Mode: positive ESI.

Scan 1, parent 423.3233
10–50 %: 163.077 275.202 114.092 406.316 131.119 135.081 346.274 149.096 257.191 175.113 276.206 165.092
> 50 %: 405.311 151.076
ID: Composition C24H43N2O4+; not identified further. Observed at 5.9 min.
Annotated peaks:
- 114.092 C6H12NO+
- 131.119 C6H15N2O+
- 135.081 C9H11O+
- 149.096 C10H13O+
- 151.076 C9H11O2+
- 163.077 C10H11O2+
- 165.092 C10H13O2+
- 175.113 C12H15O+
- 275.202 C18H27O2+
- 346.274 C22H36NO2+
- 405.311 C24H41N2O3+

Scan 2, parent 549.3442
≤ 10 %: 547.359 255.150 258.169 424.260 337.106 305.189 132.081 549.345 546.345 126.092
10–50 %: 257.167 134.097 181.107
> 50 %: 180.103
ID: Unassigned. Observed at 5.3 min.

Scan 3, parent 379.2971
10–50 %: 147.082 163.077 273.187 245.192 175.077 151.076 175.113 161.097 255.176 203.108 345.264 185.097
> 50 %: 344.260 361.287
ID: Ion formula probably C22H39N2O3+. Observed at 4.8 min.
Annotated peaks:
- 147.082 C10H11O+
- 151.076 C9H11O2+
- 161.097 C11H13O+
- 163.077 C10H11O2+
- 175.077 C11H11O2+
- 175.113 C12H15O+
- 185.097 C13H13O+
- 203.108 C13H15O2+
- 245.192 C17H25O+
- 344.260 C22H34NO2+
- 361.287 C22H37N2O2+

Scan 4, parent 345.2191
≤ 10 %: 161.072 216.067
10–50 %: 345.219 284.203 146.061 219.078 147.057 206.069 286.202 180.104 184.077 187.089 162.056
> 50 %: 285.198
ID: Likely formula C20H28N2O3 ([M+H]+, ion C20H29N2O3+). Observed at 5.3 min.
Annotated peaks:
- 146.061 C9H8NO+
- 147.057 C8H7N2O+
- 161.072 C9H9N2O+
- 162.056 C9H8NO2+
- 180.104 C10H14NO2+
- 184.077 C12H10NO+
- 206.069 C10H10N2O3+•
- 216.067 C12H10NO3+
- 219.078 C11H11N2O3+
- 284.203 C19H26NO+
- 285.198 C18H25N2O+
- 345.219 C20H29N2O3+ (precursor)

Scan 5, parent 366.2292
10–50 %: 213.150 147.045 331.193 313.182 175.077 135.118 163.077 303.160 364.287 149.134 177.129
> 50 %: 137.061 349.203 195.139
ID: Likely formula C20H28O5 ([M+NH4]+, ion C20H32NO5+). Observed at 3.7 min.
Annotated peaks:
- 135.118 C10H15+
- 137.061 C8H9O2+
- 147.045 C9H7O2+
- 149.134 C11H17+
- 163.077 C10H11O2+
- 175.077 C11H11O2+
- 177.129 C12H17O+
- 195.139 C12H19O2+
- 213.150 C12H21O3+
- 303.160 C18H23O4+
- 313.182 C20H25O3+
- 331.193 C20H27O4+
- 349.203 C20H29O5+

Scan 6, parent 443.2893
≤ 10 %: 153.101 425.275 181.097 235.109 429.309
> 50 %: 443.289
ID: No annotation. Observed at 5.5 min.

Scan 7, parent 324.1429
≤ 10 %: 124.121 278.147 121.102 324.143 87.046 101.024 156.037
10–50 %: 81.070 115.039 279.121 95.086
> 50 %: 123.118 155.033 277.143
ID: Likely formula C14H23NO6 ([M+Na]+, ion C14H23NNaO6+). Likely class: Fatty Acyls. Observed at 5.8 min.
Annotated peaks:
- 81.070 C6H9+
- 95.086 C7H11+
- 101.024 C4H5O3+
- 115.039 C5H7O3+
- 121.102 C9H13+
- 123.118 C9H15+
- 155.033 C5H8NaO4+
- 279.121 C13H20NaO5+
- 324.143 C14H23NNaO6+ (precursor)

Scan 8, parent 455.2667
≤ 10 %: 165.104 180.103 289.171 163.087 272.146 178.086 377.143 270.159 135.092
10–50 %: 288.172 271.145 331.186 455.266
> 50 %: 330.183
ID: Composition C25H35N4O4+; not identified further. Observed at 3.9 min.
Annotated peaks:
- 163.087 C9H11N2O+
- 165.104 C9H13N2O+
- 180.103 C10H14NO2+
- 271.145 C16H19N2O2+
- 288.172 C16H22N3O2+
- 289.171 C20H21N2+
- 330.183 C18H24N3O3+
- 455.266 C25H35N4O4+ (precursor)

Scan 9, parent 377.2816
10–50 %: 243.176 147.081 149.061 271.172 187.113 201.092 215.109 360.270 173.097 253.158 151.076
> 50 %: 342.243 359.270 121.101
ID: Likely formula C22H36N2O3 ([M+H]+, ion C22H37N2O3+). Observed at 4.5 min.
Annotated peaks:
- 121.101 C9H13+
- 147.081 C10H11O+
- 149.061 C9H9O2+
- 151.076 C9H11O2+
- 173.097 C12H13O+
- 187.113 C13H15O+
- 201.092 C13H13O2+
- 243.176 C17H23O+
- 342.243 C22H32NO2+
- 359.270 C22H35N2O2+

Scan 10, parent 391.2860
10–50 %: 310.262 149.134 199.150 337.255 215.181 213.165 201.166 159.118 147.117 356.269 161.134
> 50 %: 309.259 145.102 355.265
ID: 12-Ketolithocholic acid, C24H38O4, [M+H]+, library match (level 2). SMILES CC(CCC(=O)O)C1CCC2C3CCC4CC(O)CCC4(C)C3CC(=O)C12C. Observed at 5.6 min.
Annotated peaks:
- 145.102 C11H13+
- 147.117 C11H15+
- 149.134 C11H17+
- 159.118 C12H15+
- 161.134 C12H17+
- 199.150 C15H19+
- 201.166 C15H21+
- 213.165 C16H21+
- 215.181 C16H23+
- 309.259 C23H33+
- 337.255 C24H33O+
- 355.265 C24H35O2+

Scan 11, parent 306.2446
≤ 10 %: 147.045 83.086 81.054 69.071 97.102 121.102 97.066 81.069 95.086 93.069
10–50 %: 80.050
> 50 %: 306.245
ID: Ion formula probably C19H32NO2+. Observed at 4.6 min.
Annotated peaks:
- 80.050 C5H6N+
- 83.086 C6H11+
- 147.045 C9H7O2+
- 306.245 C19H32NO2+ (precursor)

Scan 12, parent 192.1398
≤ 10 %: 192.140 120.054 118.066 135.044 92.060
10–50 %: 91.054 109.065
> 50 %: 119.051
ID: Composition C12H18NO+; not identified further. Likely class: Benzene and substituted derivatives. Observed at 4.7 min.
Annotated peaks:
- 91.054 C7H7+
- 109.065 C7H9O+
- 119.051 C8H7O+
- 192.140 C12H18NO+ (precursor)

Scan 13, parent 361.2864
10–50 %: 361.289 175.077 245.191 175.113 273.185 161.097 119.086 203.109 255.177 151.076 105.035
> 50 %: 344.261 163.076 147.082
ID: Composition C22H37N2O2+; not identified further. Observed at 4.9 min.
Annotated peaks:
- 105.035 C7H5O+
- 119.086 C9H11+
- 147.082 C10H11O+
- 151.076 C9H11O2+
- 161.097 C11H13O+
- 163.076 C10H11O2+
- 175.077 C11H11O2+
- 175.113 C12H15O+
- 203.109 C13H15O2+
- 245.191 C17H25O+
- 273.185 C18H25O2+
- 344.261 C22H34NO2+
- 361.289 C22H37N2O2+ (precursor)

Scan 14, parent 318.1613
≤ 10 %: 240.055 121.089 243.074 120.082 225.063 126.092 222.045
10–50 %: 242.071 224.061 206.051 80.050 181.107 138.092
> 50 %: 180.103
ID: Not annotated. Observed at 5.4 min.

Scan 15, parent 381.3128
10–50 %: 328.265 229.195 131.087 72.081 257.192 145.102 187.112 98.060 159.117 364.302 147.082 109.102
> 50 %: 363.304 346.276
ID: Ion formula probably C22H41N2O3+. Observed at 4.4 min.
Annotated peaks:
- 72.081 C4H10N+
- 98.060 C5H8NO+
- 109.102 C8H13+
- 131.087 C10H11+
- 145.102 C11H13+
- 147.082 C10H11O+
- 159.117 C12H15+
- 187.112 C13H15O+
- 328.265 C22H34NO+
- 346.276 C22H36NO2+
- 363.304 C22H39N2O2+

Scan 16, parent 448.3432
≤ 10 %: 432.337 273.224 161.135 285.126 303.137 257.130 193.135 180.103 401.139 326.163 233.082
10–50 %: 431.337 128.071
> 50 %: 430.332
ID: Composition C27H46NO4+; not identified further. Likely class: Steroids and steroid derivatives. Observed at 4.1 min.
Annotated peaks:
- 128.071 C6H10NO2+
- 273.224 C19H29O+
- 430.332 C27H44NO3+

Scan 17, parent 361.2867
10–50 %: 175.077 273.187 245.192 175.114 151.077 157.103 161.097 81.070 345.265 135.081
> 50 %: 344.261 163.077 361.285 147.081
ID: Composition C22H37N2O2+; not identified further. Observed at 4.8 min.
Annotated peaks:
- 81.070 C6H9+
- 135.081 C9H11O+
- 147.081 C10H11O+
- 151.077 C9H11O2+
- 157.103 C12H13+
- 161.097 C11H13O+
- 163.077 C10H11O2+
- 175.077 C11H11O2+
- 245.192 C17H25O+
- 273.187 C18H25O2+
- 344.261 C22H34NO2+
- 361.285 C22H37N2O2+ (precursor)

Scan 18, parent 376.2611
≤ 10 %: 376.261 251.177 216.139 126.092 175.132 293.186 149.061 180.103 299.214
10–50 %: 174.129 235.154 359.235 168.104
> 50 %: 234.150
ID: Likely formula C21H33N3O3 ([M+H]+, ion C21H34N3O3+). Observed at 3.8 min.
Annotated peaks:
- 126.092 C7H12NO+
- 168.104 C9H14NO2+
- 174.129 C12H16N+
- 216.139 C14H18NO+
- 234.150 C14H20NO2+
- 251.177 C14H23N2O2+
- 293.186 C16H25N2O3+
- 359.235 C21H31N2O3+
- 376.261 C21H34N3O3+ (precursor)

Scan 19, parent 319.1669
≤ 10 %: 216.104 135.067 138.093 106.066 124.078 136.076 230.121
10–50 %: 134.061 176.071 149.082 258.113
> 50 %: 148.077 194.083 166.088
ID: Likely formula C17H22N2O4 ([M+H]+, ion C17H23N2O4+). Observed at 3.8 min.
Annotated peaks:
- 106.066 C7H8N+
- 134.061 C8H8NO+
- 136.076 C8H10NO+
- 138.093 C8H12NO+
- 148.077 C9H10NO+
- 166.088 C9H12NO2+
- 176.071 C10H10NO2+
- 194.083 C10H12NO3+
- 216.104 C13H14NO2+
- 258.113 C15H16NO3+

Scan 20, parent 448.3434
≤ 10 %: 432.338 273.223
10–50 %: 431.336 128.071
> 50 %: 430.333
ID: Composition C27H46NO4+; not identified further. Observed at 4.1 min.
Annotated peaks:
- 128.071 C6H10NO2+
- 430.333 C27H44NO3+

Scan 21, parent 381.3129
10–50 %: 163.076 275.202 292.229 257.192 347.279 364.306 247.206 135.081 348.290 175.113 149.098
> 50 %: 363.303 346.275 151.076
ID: Ion formula probably C22H41N2O3+. Observed at 5.1 min.
Annotated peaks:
- 135.081 C9H11O+
- 149.098 C10H13O+
- 151.076 C9H11O2+
- 163.076 C10H11O2+
- 175.113 C12H15O+
- 247.206 C17H27O+
- 292.229 C18H30NO2+
- 346.275 C22H36NO2+
- 363.303 C22H39N2O2+

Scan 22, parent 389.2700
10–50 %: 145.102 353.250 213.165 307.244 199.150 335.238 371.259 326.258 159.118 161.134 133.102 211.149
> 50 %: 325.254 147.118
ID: Composition C24H37O4+; not identified further. Observed at 5.7 min.
Annotated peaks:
- 133.102 C10H13+
- 145.102 C11H13+
- 147.118 C11H15+
- 159.118 C12H15+
- 161.134 C12H17+
- 199.150 C15H19+
- 211.149 C16H19+
- 213.165 C16H21+
- 307.244 C23H31+
- 325.254 C23H33O+
- 335.238 C24H31O+
- 353.250 C24H33O2+
- 371.259 C24H35O3+

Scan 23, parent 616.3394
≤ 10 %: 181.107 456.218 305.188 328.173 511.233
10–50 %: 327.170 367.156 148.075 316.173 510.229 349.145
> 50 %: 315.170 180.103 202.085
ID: Not annotated. Observed at 5.4 min.

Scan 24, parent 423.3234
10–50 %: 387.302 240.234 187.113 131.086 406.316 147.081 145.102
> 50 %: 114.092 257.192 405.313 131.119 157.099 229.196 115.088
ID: Likely formula C24H42N2O4 ([M+H]+, ion C24H43N2O4+). Observed at 5.1 min.
Annotated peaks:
- 114.092 C6H12NO+
- 115.088 C5H11N2O+
- 131.086 C10H11+
- 131.119 C6H15N2O+
- 145.102 C11H13+
- 147.081 C10H11O+
- 157.099 C7H13N2O2+
- 187.113 C13H15O+
- 229.196 C17H25+
- 240.234 C15H30NO+
- 387.302 C24H39N2O2+
- 405.313 C24H41N2O3+

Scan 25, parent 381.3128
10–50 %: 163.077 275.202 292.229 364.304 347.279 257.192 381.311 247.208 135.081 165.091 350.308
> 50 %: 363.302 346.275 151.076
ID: Ion formula probably C22H41N2O3+. Observed at 5.1 min.
Annotated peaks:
- 135.081 C9H11O+
- 151.076 C9H11O2+
- 163.077 C10H11O2+
- 165.091 C10H13O2+
- 247.208 C17H27O+
- 292.229 C18H30NO2+
- 346.275 C22H36NO2+
- 363.302 C22H39N2O2+
- 381.311 C22H41N2O3+ (precursor)

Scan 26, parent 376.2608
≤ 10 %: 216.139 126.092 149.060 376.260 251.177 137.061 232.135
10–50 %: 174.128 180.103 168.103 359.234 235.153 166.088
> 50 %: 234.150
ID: Likely formula C21H33N3O3 ([M+H]+, ion C21H34N3O3+). Observed at 3.7 min.
Annotated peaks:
- 126.092 C7H12NO+
- 137.061 C8H9O2+
- 149.060 C9H9O2+
- 166.088 C9H12NO2+
- 168.103 C9H14NO2+
- 174.128 C12H16N+
- 180.103 C10H14NO2+
- 216.139 C14H18NO+
- 232.135 C14H18NO2+
- 234.150 C14H20NO2+
- 251.177 C14H23N2O2+
- 359.234 C21H31N2O3+
- 376.260 C21H34N3O3+ (precursor)

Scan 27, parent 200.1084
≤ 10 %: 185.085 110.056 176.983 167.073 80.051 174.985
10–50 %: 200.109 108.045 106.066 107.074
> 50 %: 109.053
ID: Likely formula C13H13NO ([M+H]+, ion C13H14NO+). Likely class: Benzene and substituted derivatives. Observed at 5.1 min.
Annotated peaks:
- 106.066 C7H8N+
- 107.074 C7H9N+•
- 108.045 C6H6NO+
- 109.053 C6H7NO+•
- 200.109 C13H14NO+ (precursor)

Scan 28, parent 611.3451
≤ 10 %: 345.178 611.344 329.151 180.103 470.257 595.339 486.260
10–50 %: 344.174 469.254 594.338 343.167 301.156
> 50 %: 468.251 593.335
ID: Likely formula C33H46N4O7 ([M+H]+, ion C33H47N4O7+). Observed at 4.0 min.
Annotated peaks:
- 180.103 C10H14NO2+
- 301.156 C17H21N2O3+
- 329.151 C18H21N2O4+
- 343.167 C19H23N2O4+
- 344.174 C16H26NO7+
- 468.251 C26H34N3O5+
- 593.335 C33H45N4O6+
- 611.344 C33H47N4O7+ (precursor)
Possible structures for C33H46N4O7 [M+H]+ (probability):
- CCC1C(C=C2NC(Cc3[nH]c(CC4NC(=O)C(C(C)O)=C4C)c(C)c3CCC(=O)O)=C(CCC(=O)O)C2C)NC(=O)C1C: 0.06
- CC=C1C(O)NC(Cc2[nH]c(C=c3[nH]c(=C(O)C4NC(=O)C(C)C4CC)c(C)c3CCC(=O)O)c(CCC(=O)O)c2C)C1C: 0.06
- something else: 0.88

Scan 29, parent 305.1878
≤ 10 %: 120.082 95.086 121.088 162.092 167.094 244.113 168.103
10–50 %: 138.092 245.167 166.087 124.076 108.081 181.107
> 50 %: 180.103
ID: Composition C17H25N2O3+; not identified further. Observed at 3.6 min.
Annotated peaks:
- 95.086 C7H11+
- 108.081 C7H10N+
- 120.082 C8H10N+
- 124.076 C7H10NO+
- 138.092 C8H12NO+
- 162.092 C10H12NO+
- 166.087 C9H12NO2+
- 180.103 C10H14NO2+
- 245.167 C15H21N2O+

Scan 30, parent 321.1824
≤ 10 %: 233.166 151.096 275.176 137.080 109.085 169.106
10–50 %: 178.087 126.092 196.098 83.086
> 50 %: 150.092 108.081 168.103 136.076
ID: Likely formula C17H24N2O4 ([M+H]+, ion C17H25N2O4+). Observed at 3.9 min.
Annotated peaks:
- 83.086 C6H11+
- 108.081 C7H10N+
- 126.092 C7H12NO+
- 136.076 C8H10NO+
- 150.092 C9H12NO+
- 168.103 C9H14NO2+
- 178.087 C10H12NO2+
- 196.098 C10H14NO3+
- 233.166 C14H21N2O+
- 275.176 C16H23N2O2+

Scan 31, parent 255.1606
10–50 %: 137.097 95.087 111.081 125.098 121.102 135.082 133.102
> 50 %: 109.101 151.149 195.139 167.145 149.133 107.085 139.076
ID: Composition C14H23O4+; not identified further. Observed at 5.0 min.
Annotated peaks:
- 95.087 C7H11+
- 107.085 C8H11+
- 109.101 C8H13+
- 111.081 C7H11O+
- 121.102 C9H13+
- 125.098 C8H13O+
- 133.102 C10H13+
- 135.082 C9H11O+
- 137.097 C9H13O+
- 139.076 C8H11O2+
- 149.133 C11H17+
- 151.149 C11H19+
- 167.145 C11H19O+
- 195.139 C12H19O2+

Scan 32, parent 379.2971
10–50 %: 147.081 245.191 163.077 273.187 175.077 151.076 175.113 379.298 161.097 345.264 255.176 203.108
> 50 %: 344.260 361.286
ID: Ion formula probably C22H39N2O3+. Observed at 4.9 min.
Annotated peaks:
- 147.081 C10H11O+
- 151.076 C9H11O2+
- 161.097 C11H13O+
- 163.077 C10H11O2+
- 175.077 C11H11O2+
- 175.113 C12H15O+
- 203.108 C13H15O2+
- 245.191 C17H25O+
- 344.260 C22H34NO2+
- 361.286 C22H37N2O2+
- 379.298 C22H39N2O3+ (precursor)

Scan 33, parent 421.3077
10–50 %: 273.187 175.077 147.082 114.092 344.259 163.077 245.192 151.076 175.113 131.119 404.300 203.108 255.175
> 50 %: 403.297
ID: Ion formula probably C24H41N2O4+. Observed at 5.5 min.
Annotated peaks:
- 114.092 C6H12NO+
- 131.119 C6H15N2O+
- 147.082 C10H11O+
- 151.076 C9H11O2+
- 163.077 C10H11O2+
- 175.077 C11H11O2+
- 175.113 C12H15O+
- 203.108 C13H15O2+
- 245.192 C17H25O+
- 273.187 C18H25O2+
- 344.259 C22H34NO2+
- 403.297 C24H39N2O3+
Possible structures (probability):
- Edifolone, CC12CCC3C(CC=C4CC5(CCC43CCN)OCCO5)C1CCC21OCCO1 as [M+NH4]+: 0.14
- CNCCCONC1=CC2C(O)(CO)CC3C4CCC(=O)C4(C)CCC3C2(C)CC1 as [M+H]+: 0.05
- something else: 0.81

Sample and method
Organism: Homo sapiens
Acquired on: impact
Method: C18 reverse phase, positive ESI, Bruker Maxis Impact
Extract: methanol-water (1:1)
Material: feces
Clinical group: healthy
Project: SEED Grants - - Fecal
Tags: GNPS, SEED Grants, Metabolomics, Fecal
Accession: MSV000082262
